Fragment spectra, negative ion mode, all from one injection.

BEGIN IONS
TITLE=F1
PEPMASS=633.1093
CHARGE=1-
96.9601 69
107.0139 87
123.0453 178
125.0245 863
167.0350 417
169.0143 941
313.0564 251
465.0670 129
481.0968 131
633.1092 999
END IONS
Likely formula C28H26O17 ([M-H]-, ion C28H25O17-). Likely class: Organooxygen compounds. Estimated probability 0.99. Collision energy 27.5.
Ranked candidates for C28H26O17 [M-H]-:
- CC(=O)c1c(O)cc(O)cc1OC1OC(COC(=O)c2cc(O)c(O)c(O)c2)C(O)C(O)C1OC(=O)c1cc(O)c(O)c(O)c1 (in silico) 0.07
- CC(=O)c1c(O)cc(OC2OC(COC(=O)c3cc(O)c(O)c(O)c3)C(O)C(O)C2OC(=O)c2cc(O)c(O)c(O)c2)cc1O (in silico) 0.03
- none of these 0.90
Fragment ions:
- 123.0453: C7H7O2-
- 125.0245: C6H5O3-
- 167.0350: C8H7O4-
- 169.0143: C7H5O5-
- 313.0564: C13H13O9-
- 465.0670: C20H17O13-
- 633.1092: C28H25O17- (precursor)

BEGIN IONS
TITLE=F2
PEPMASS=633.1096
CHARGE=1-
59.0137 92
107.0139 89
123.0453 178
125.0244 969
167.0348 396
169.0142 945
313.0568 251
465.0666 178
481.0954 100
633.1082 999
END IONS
Likely formula C28H26O17 ([M-H]-, ion C28H25O17-). Likely class: Organooxygen compounds. Estimated probability 0.99. Collision energy 27.5.
Ranked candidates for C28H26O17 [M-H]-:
- CC(=O)c1c(O)cc(O)cc1OC1OC(COC(=O)c2cc(O)c(O)c(O)c2)C(O)C(O)C1OC(=O)c1cc(O)c(O)c(O)c1 (in silico) 0.07
- CC(=O)c1c(O)cc(OC2OC(COC(=O)c3cc(O)c(O)c(O)c3)C(O)C(O)C2OC(=O)c2cc(O)c(O)c(O)c2)cc1O (in silico) 0.03
- none of these 0.90
Fragment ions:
- 59.0137: C2H3O2-
- 123.0453: C7H7O2-
- 125.0244: C6H5O3-
- 167.0348: C8H7O4-
- 169.0142: C7H5O5-
- 313.0568: C13H13O9-
- 465.0666: C20H17O13-
- 633.1082: C28H25O17- (precursor)

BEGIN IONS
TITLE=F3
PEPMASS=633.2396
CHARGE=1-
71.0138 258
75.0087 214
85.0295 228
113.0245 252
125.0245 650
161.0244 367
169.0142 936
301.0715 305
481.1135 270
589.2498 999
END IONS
Level 4: C28H41O16-. Collision energy 27.5.
Fragment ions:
- 71.0138: C3H3O2-
- 75.0087: C2H3O3-
- 85.0295: C4H5O2-
- 113.0245: C5H5O3-
- 125.0245: C6H5O3-
- 161.0244: C9H5O3-
- 169.0142: C7H5O5-
- 301.0715: C16H13O6-
- 589.2498: C27H41O14- (CO2 lost)

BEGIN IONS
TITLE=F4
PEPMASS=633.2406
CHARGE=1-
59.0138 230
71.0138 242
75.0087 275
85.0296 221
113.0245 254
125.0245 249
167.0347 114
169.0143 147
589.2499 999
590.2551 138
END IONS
Likely formula C28H42O16 ([M-H]-, ion C28H41O16-). Estimated probability 0.94. Collision energy 27.5.
Fragment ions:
- 59.0138: C2H3O2-
- 71.0138: C3H3O2-
- 75.0087: C2H3O3-
- 85.0296: C4H5O2-
- 113.0245: C5H5O3-
- 125.0245: C6H5O3-
- 167.0347: C8H7O4-
- 169.0143: C7H5O5-
- 589.2499: C27H41O14- (CO2 lost)

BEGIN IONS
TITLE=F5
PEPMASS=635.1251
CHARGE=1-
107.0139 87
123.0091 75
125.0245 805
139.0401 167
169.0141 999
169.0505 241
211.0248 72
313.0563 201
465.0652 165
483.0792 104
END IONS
Likely formula C28H28O17 ([M-H]-, ion C28H27O17-). Likely class: Organooxygen compounds. Estimated probability 0.97. Collision energy 27.5.
Fragment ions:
- 125.0245: C6H5O3-
- 139.0401: C7H7O3-
- 169.0141: C7H5O5-
- 169.0505: C8H9O4-
- 211.0248: C9H7O6-
- 313.0563: C13H13O9-
- 483.0792: C20H19O14-

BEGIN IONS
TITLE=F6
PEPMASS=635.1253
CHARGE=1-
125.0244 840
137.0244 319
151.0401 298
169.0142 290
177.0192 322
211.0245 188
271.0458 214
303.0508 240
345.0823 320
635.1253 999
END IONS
Likely formula C28H28O17 ([M-H]-, ion C28H27O17-). Estimated probability 1.00. Collision energy 27.5.
Fragment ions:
- 125.0244: C6H5O3-
- 137.0244: C7H5O3-
- 151.0401: C8H7O3-
- 169.0142: C7H5O5-
- 177.0192: C9H5O4-
- 211.0245: C9H7O6-
- 271.0458: C11H11O8-
- 303.0508: C15H11O7-
- 345.0823: C14H17O10-
- 635.1253: C28H27O17- (precursor)

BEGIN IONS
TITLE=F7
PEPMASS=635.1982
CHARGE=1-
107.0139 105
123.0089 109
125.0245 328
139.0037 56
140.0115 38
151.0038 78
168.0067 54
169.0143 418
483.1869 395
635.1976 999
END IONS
Likely formula C30H36O15 ([M-H]-, ion C30H35O15-). Estimated probability 0.94. Collision energy 27.5.
Ranked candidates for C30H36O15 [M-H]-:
- CC(C)(O)C1CC=C(COC2OC(COC(=O)c3cc(O)c(O)c(O)c3)C(OC(=O)c3cc(O)c(O)c(O)c3)C(O)C2O)CC1 0.11
- none of these 0.89
Fragment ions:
- 125.0245: C6H5O3-
- 168.0067: C7H4O5-•
- 169.0143: C7H5O5-
- 483.1869: C23H31O11-
- 635.1976: C30H35O15- (precursor)

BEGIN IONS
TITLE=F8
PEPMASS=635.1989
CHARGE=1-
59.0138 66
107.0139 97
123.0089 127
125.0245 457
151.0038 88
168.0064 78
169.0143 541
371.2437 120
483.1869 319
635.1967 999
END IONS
Likely formula C30H36O15 ([M-H]-, ion C30H35O15-). Estimated probability 0.94. Collision energy 27.5.
Ranked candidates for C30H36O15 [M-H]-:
- CC(C)(O)C1CC=C(COC2OC(COC(=O)c3cc(O)c(O)c(O)c3)C(OC(=O)c3cc(O)c(O)c(O)c3)C(O)C2O)CC1 0.11
- none of these 0.89
Fragment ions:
- 59.0138: C2H3O2-
- 125.0245: C6H5O3-
- 168.0064: C7H4O5-•
- 169.0143: C7H5O5-
- 483.1869: C23H31O11-
- 635.1967: C30H35O15- (precursor)

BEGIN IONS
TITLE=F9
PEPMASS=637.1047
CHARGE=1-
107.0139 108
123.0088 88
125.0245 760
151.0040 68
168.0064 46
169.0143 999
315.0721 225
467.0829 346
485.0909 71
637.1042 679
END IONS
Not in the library, but it fragments like 1,2,6-Trigalloylglucose (O=C(OCC1OC(OC(=O)c2cc(O)c(O)c(O)c2)C(OC(=O)c2cc(O)c(O)c(O)c2)C(O)C1O)c1cc(O)c(O)c(O)c1) offset by +2.0157 = +H2. That gives C27H26O18 ([M-H]-). The link is tentative. Collision energy 27.5.
Fragment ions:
- 125.0245: C6H5O3-
- 169.0143: C7H5O5-
- 315.0721: C13H15O9-
- 467.0829: C20H19O13-
- 637.1042: C27H25O18- (precursor)

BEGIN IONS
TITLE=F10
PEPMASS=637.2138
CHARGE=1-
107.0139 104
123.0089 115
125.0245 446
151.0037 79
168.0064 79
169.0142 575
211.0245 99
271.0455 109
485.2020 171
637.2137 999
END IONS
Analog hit: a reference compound | CCCCC(OC1OC(COC(=O)c2cc(O)c(O)c(O)c2)C(OC(=O)c2cc(O)c(O)c(O)c2)C(O)C1O)C(C)CC(=O)O | [M-H]- | delta -1.9793 | +CH2 -O. That gives C30H38O15 ([M-H]-). Treat the relationship as a lead only. Collision energy 27.5.
Fragment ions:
- 125.0245: C6H5O3-
- 168.0064: C7H4O5-•
- 169.0142: C7H5O5-
- 211.0245: C9H7O6-
- 271.0455: C11H11O8-
- 485.2020: C23H33O11-
- 637.2137: C30H37O15- (precursor)

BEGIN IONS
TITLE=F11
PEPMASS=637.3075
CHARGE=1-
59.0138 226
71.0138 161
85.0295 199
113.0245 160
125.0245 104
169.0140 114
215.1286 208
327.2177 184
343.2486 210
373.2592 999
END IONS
Tentative composition C29H49O15-. Estimated probability 0.83. Collision energy 27.5.
Fragment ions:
- 59.0138: C2H3O2-
- 71.0138: C3H3O2-
- 85.0295: C4H5O2-
- 113.0245: C5H5O3-
- 125.0245: C6H5O3-
- 169.0140: C7H5O5-
- 215.1286: C11H19O4-
- 327.2177: C18H31O5-
- 343.2486: C19H35O5-
- 373.2592: C20H37O6-

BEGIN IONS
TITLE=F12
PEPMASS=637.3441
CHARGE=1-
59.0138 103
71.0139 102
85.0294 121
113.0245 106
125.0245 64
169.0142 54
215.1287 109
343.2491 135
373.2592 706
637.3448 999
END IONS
Likely formula C30H54O14 ([M-H]-, ion C30H53O14-). Estimated probability 0.96. Collision energy 27.5.
Fragment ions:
- 59.0138: C2H3O2-
- 71.0139: C3H3O2-
- 85.0294: C4H5O2-
- 113.0245: C5H5O3-
- 125.0245: C6H5O3-
- 169.0142: C7H5O5-
- 215.1287: C11H19O4-
- 343.2491: C19H35O5-
- 373.2592: C20H37O6-
- 637.3448: C30H53O14- (precursor)

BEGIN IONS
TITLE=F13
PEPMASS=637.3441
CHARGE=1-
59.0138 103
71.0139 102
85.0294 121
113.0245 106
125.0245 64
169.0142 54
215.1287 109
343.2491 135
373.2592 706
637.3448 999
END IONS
Likely formula C30H54O14 ([M-H]-, ion C30H53O14-). Estimated probability 0.96. Collision energy 27.5.
Fragment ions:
- 59.0138: C2H3O2-
- 71.0139: C3H3O2-
- 85.0294: C4H5O2-
- 113.0245: C5H5O3-
- 125.0245: C6H5O3-
- 169.0142: C7H5O5-
- 215.1287: C11H19O4-
- 343.2491: C19H35O5-
- 373.2592: C20H37O6-
- 637.3448: C30H53O14- (precursor)

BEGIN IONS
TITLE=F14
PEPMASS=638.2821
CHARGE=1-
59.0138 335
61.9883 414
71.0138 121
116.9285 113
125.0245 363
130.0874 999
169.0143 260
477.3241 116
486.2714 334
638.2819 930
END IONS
Ion formula C31H44NO13-; adduct and structure open. Estimated probability 0.93. Collision energy 27.5.
Fragment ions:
- 59.0138: C2H3O2-
- 71.0138: C3H3O2-
- 125.0245: C6H5O3-
- 130.0874: C6H12NO2-
- 169.0143: C7H5O5-
- 486.2714: C24H40NO9-
- 638.2819: C31H44NO13- (precursor)

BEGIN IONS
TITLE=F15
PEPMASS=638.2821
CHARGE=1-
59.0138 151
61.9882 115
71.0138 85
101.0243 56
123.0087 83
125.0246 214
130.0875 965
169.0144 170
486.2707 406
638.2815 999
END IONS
Ion formula C31H44NO13-; adduct and structure open. Estimated probability 0.93. Collision energy 27.5.
Fragment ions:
- 59.0138: C2H3O2-
- 71.0138: C3H3O2-
- 101.0243: C4H5O3-
- 125.0246: C6H5O3-
- 130.0875: C6H12NO2-
- 169.0144: C7H5O5-
- 486.2707: C24H40NO9-
- 638.2815: C31H44NO13- (precursor)

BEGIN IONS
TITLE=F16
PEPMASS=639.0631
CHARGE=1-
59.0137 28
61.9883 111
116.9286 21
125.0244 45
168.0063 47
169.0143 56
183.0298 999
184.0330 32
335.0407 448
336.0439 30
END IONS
Ion formula C29H19O17-; adduct and structure open. Estimated probability 1.00. Collision energy 27.5.
Fragment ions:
- 125.0244: C6H5O3-
- 169.0143: C7H5O5-
- 183.0298: C8H7O5-
- 335.0407: C15H11O9-

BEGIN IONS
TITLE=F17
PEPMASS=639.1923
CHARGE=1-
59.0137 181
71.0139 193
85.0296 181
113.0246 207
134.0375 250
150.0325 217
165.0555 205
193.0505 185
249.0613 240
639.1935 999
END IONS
Likely formula C29H36O16 ([M-H]-, ion C29H35O16-). Likely class: Lignan glycosides. Estimated probability 0.97. Collision energy 27.5.
Ranked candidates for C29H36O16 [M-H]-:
- COc1cc(C(O)C(CO)Oc2ccc(C=CC(=O)OCC(O)COC3OC(C(=O)O)C(O)C(O)C3O)cc2OC)ccc1O 0.43
- none of these 0.57
Fragment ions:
- 59.0137: C2H3O2-
- 71.0139: C3H3O2-
- 85.0296: C4H5O2-
- 113.0246: C5H5O3-
- 134.0375: C8H6O2-•
- 150.0325: C8H6O3-•
- 165.0555: C9H9O3-
- 193.0505: C10H9O4-
- 249.0613: C9H13O8-
- 639.1935: C29H35O16- (precursor)

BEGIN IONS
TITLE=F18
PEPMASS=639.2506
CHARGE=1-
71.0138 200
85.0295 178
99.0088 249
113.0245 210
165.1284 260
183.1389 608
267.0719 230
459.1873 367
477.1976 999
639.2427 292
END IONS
Ion formula C27H43O17-; adduct and structure open. Estimated probability 0.99. Collision energy 27.5.
Fragment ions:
- 71.0138: C3H3O2-
- 85.0295: C4H5O2-
- 99.0088: C4H3O3-
- 113.0245: C5H5O3-
- 165.1284: C11H17O-
- 183.1389: C11H19O2-
- 267.0719: C9H15O9-
- 459.1873: C21H31O11-
- 477.1976: C21H33O12-

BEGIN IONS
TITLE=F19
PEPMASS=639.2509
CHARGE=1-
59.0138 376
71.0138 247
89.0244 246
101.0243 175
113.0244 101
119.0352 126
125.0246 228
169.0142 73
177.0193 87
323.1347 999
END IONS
Tentative composition C27H43O17-. Estimated probability 0.58. Collision energy 27.5.
Fragment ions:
- 59.0138: C2H3O2-
- 71.0138: C3H3O2-
- 89.0244: C3H5O3-
- 101.0243: C4H5O3-
- 113.0244: C5H5O3-
- 119.0352: C4H7O4-
- 125.0246: C6H5O3-
- 169.0142: C7H5O5-
- 177.0193: C9H5O4-
- 323.1347: C13H23O9-

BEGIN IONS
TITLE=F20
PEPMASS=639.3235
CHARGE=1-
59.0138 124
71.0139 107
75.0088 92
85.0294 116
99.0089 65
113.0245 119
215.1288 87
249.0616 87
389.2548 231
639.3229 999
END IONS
Ion formula C29H51O15-; adduct and structure open. Estimated probability 0.99. Collision energy 27.5.
Fragment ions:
- 59.0138: C2H3O2-
- 71.0139: C3H3O2-
- 75.0088: C2H3O3-
- 85.0294: C4H5O2-
- 99.0089: C4H3O3-
- 113.0245: C5H5O3-
- 215.1288: C11H19O4-
- 249.0616: C9H13O8-
- 389.2548: C20H37O7-
- 639.3229: C29H51O15- (precursor)

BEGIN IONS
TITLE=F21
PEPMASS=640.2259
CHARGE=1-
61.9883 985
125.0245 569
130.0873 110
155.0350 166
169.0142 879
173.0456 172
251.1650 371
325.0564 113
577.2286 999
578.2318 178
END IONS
Precursor ion composition C29H38NO15-; no structure assigned. Collision energy 27.5.
Fragment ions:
- 125.0245: C6H5O3-
- 130.0873: C6H12NO2-
- 155.0350: C7H7O4-
- 169.0142: C7H5O5-
- 173.0456: C7H9O5-
- 251.1650: C15H23O3-
- 325.0564: C14H13O9-

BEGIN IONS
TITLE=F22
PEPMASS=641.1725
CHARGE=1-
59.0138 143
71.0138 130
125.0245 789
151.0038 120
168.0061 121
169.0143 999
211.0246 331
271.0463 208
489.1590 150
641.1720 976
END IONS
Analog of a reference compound (CCCCC(OC1OC(COC(=O)c2cc(O)c(O)c(O)c2)C(OC(=O)c2cc(O)c(O)c(O)c2)C(O)C1O)C(C)CC(=O)O); mass difference +1.9793, +O -CH2. Formula C28H34O17, [M-H]-. The formula is firmer than the structure. Collision energy 27.5.
Fragment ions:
- 71.0138: C3H3O2-
- 125.0245: C6H5O3-
- 168.0061: C7H4O5-•
- 169.0143: C7H5O5-
- 211.0246: C9H7O6-
- 271.0463: C11H11O8-
- 641.1720: C28H33O17- (precursor)

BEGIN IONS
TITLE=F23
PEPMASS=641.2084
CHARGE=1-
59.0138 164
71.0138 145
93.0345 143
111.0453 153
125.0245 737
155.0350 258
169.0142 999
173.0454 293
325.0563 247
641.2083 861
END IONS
Likely formula C29H38O16 ([M-H]-, ion C29H37O16-). Estimated probability 0.99. Collision energy 27.5.
Fragment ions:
- 59.0138: C2H3O2-
- 71.0138: C3H3O2-
- 93.0345: C6H5O-
- 111.0453: C6H7O2-
- 125.0245: C6H5O3-
- 155.0350: C7H7O4-
- 169.0142: C7H5O5-
- 173.0454: C7H9O5-
- 325.0563: C14H13O9-
- 641.2083: C29H37O16- (precursor)

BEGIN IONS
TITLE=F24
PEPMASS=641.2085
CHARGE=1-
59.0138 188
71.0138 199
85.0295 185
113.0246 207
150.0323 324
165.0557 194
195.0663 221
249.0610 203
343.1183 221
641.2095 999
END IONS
Likely formula C29H38O16 ([M-H]-, ion C29H37O16-). Likely class: Lignan glycosides. Estimated probability 0.99. Collision energy 27.5.
Fragment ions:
- 59.0138: C2H3O2-
- 71.0138: C3H3O2-
- 85.0295: C4H5O2-
- 113.0246: C5H5O3-
- 150.0323: C8H6O3-•
- 165.0557: C9H9O3-
- 195.0663: C10H11O4-
- 249.0610: C9H13O8-
- 343.1183: C19H19O6-
- 641.2095: C29H37O16- (precursor)

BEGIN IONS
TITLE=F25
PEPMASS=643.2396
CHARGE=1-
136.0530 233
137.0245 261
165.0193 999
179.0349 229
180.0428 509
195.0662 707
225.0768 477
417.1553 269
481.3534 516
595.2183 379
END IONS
Ion formula C33H39O13-; adduct and structure open. Likely class: Furanoid lignans. Estimated probability 0.99. Collision energy 27.5.
Fragment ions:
- 136.0530: C8H8O2-•
- 137.0245: C7H5O3-
- 165.0193: C8H5O4-
- 179.0349: C9H7O4-
- 180.0428: C9H8O4-•
- 195.0662: C10H11O4-
- 225.0768: C11H13O5-
- 417.1553: C22H25O8-
- 595.2183: C32H35O11- (CH4O2 lost)

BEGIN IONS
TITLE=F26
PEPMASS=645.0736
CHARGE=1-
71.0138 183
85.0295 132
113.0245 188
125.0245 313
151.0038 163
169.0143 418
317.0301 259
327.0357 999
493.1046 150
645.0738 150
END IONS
Ion formula C28H21O18-; adduct and structure open. Estimated probability 1.00. Collision energy 27.5.
Fragment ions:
- 71.0138: C3H3O2-
- 85.0295: C4H5O2-
- 113.0245: C5H5O3-
- 125.0245: C6H5O3-
- 169.0143: C7H5O5-
- 317.0301: C15H9O8-
- 327.0357: C13H11O10-
- 645.0738: C28H21O18- (precursor)

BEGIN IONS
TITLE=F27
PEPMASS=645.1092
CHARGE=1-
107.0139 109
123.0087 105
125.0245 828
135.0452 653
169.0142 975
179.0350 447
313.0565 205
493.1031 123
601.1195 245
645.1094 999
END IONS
Likely formula C29H26O17 ([M-H]-, ion C29H25O17-). Estimated probability 1.00. Collision energy 27.5.
Fragment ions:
- 125.0245: C6H5O3-
- 135.0452: C8H7O2-
- 169.0142: C7H5O5-
- 179.0350: C9H7O4-
- 313.0565: C13H13O9-
- 601.1195: C28H25O15- (CO2 lost)
- 645.1094: C29H25O17- (precursor)

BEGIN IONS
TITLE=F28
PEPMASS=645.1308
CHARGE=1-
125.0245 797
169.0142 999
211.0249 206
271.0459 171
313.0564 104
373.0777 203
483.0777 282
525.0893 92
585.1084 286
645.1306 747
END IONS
Ion formula C26H29O19-; adduct and structure open. Estimated probability 1.00. Collision energy 27.5.
Fragment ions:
- 125.0245: C6H5O3-
- 169.0142: C7H5O5-
- 211.0249: C9H7O6-
- 271.0459: C11H11O8-
- 313.0564: C13H13O9-
- 373.0777: C15H17O11-
- 483.0777: C20H19O14-
- 525.0893: C22H21O15-
- 645.1306: C26H29O19- (precursor)

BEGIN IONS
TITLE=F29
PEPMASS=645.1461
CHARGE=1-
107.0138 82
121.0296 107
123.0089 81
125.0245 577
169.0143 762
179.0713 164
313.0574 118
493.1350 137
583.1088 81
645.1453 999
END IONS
Likely formula C30H30O16 ([M-H]-, ion C30H29O16-). Estimated probability 0.98. Collision energy 27.5.
Fragment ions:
- 121.0296: C7H5O2-
- 125.0245: C6H5O3-
- 169.0143: C7H5O5-
- 179.0713: C10H11O3-
- 313.0574: C13H13O9-
- 493.1350: C23H25O12-
- 583.1088: C28H23O14- (C2H6O2 lost)
- 645.1453: C30H29O16- (precursor)

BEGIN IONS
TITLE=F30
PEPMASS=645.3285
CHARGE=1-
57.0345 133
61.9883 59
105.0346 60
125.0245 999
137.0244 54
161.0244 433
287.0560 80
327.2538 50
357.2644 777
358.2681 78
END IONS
Likely formula C35H50O11 ([M-H]-, ion C35H49O11-). Estimated probability 0.97. Collision energy 27.5.
Fragment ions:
- 57.0345: C3H5O-
- 105.0346: C7H5O-
- 125.0245: C6H5O3-
- 137.0244: C7H5O3-
- 161.0244: C9H5O3-
- 287.0560: C15H11O6-
- 327.2538: C19H35O4-
- 357.2644: C20H37O5-

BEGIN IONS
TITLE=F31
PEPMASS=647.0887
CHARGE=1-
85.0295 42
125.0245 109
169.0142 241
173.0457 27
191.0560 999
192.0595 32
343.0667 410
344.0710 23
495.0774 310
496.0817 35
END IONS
Ion formula C28H23O18-; adduct and structure open. Estimated probability 1.00. Collision energy 27.5.
Fragment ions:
- 85.0295: C4H5O2-
- 125.0245: C6H5O3-
- 169.0142: C7H5O5-
- 191.0560: C7H11O6-
- 343.0667: C14H15O10-
- 495.0774: C21H19O14-

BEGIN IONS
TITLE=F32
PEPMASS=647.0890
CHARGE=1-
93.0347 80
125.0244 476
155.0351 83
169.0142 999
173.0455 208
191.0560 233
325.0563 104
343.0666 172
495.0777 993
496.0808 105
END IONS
Level 3: related to the [M-H]- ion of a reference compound, O=C(O)C1=CC(O)C(O)C(OC(=O)c2cc(O)c(O)c(OC(=O)c3cc(O)c(O)c(OC(=O)c4cc(O)c(O)c(O)c4)c3)c2)C1, with +H2O (+18.0106 Da). Ion formula C28H23O18-. Likely change: water added: a hydrated form, or a less dehydrated ion of the same compound. Treat the relationship as a lead only. Collision energy 27.5.
Fragment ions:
- 93.0347: C6H5O-
- 125.0244: C6H5O3-
- 155.0351: C7H7O4-
- 169.0142: C7H5O5-
- 173.0455: C7H9O5-
- 191.0560: C7H11O6-
- 325.0563: C14H13O9-
- 343.0666: C14H15O10-
- 495.0777: C21H19O14-

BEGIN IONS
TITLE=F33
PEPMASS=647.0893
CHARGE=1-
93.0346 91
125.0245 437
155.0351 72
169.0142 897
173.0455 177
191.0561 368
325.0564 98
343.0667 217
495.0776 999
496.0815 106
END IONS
Level 3: related to the [M-H]- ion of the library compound, O=C(O)C1=CC(O)C(O)C(OC(=O)c2cc(O)c(O)c(OC(=O)c3cc(O)c(O)c(OC(=O)c4cc(O)c(O)c(O)c4)c3)c2)C1, with +H2O (+18.0106 Da). That gives C28H23O18-. Most simply water added: a hydrated form, or a less dehydrated ion of the same compound, position undetermined. The scaffold is a hypothesis. Collision energy 27.5.
Fragment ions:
- 93.0346: C6H5O-
- 125.0245: C6H5O3-
- 155.0351: C7H7O4-
- 169.0142: C7H5O5-
- 173.0455: C7H9O5-
- 191.0561: C7H11O6-
- 325.0564: C14H13O9-
- 343.0667: C14H15O10-
- 495.0776: C21H19O14-

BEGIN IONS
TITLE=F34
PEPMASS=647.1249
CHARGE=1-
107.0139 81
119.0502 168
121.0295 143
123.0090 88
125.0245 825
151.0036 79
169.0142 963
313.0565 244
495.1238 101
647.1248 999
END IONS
Likely formula C29H28O17 ([M-H]-, ion C29H27O17-). Estimated probability 0.96. Collision energy 27.5.
Fragment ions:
- 119.0502: C8H7O-
- 121.0295: C7H5O2-
- 125.0245: C6H5O3-
- 169.0142: C7H5O5-
- 313.0565: C13H13O9-
- 647.1248: C29H27O17- (precursor)

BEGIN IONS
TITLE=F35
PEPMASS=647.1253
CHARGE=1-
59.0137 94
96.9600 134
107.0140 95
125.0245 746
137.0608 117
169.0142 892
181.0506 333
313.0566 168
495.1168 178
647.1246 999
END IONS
Likely formula C29H28O17 ([M-H]-, ion C29H27O17-). Estimated probability 0.95. Collision energy 27.5.
Fragment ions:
- 59.0137: C2H3O2-
- 125.0245: C6H5O3-
- 137.0608: C8H9O2-
- 169.0142: C7H5O5-
- 181.0506: C9H9O4-
- 313.0566: C13H13O9-
- 495.1168: C22H23O13-
- 647.1246: C29H27O17- (precursor)

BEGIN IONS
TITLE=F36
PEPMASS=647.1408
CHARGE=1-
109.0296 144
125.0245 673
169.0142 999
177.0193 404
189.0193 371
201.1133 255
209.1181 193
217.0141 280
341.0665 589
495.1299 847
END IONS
Likely formula C33H28O14 ([M-H]-, ion C33H27O14-). Estimated probability 1.00. Collision energy 27.5.
Fragment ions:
- 109.0296: C6H5O2-
- 125.0245: C6H5O3-
- 169.0142: C7H5O5-
- 177.0193: C9H5O4-
- 341.0665: C18H13O7-
- 495.1299: C26H23O10-

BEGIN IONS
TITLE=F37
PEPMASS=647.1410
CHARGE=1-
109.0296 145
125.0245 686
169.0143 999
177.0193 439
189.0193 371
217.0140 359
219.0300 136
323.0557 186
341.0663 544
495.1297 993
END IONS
Likely formula C33H28O14 ([M-H]-, ion C33H27O14-). Estimated probability 1.00. Collision energy 27.5.
Fragment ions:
- 109.0296: C6H5O2-
- 125.0245: C6H5O3-
- 169.0143: C7H5O5-
- 177.0193: C9H5O4-
- 219.0300: C11H7O5-
- 323.0557: C18H11O6-
- 341.0663: C18H13O7-
- 495.1297: C26H23O10-

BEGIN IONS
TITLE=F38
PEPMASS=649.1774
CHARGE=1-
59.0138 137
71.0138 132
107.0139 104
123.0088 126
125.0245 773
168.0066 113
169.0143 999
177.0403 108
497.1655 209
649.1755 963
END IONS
Likely formula C30H34O16 ([M-H]-, ion C30H33O16-). Estimated probability 0.99. Collision energy 27.5.
Fragment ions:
- 59.0138: C2H3O2-
- 71.0138: C3H3O2-
- 125.0245: C6H5O3-
- 168.0066: C7H4O5-•
- 169.0143: C7H5O5-
- 177.0403: C6H9O6-
- 649.1755: C30H33O16- (precursor)

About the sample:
Source given for the study: Calliandra haematocephala
Acquired on: Q Exactive
Study: Reference metabolome of Calliandra haematocephala, several tissues, redundant spectra removed
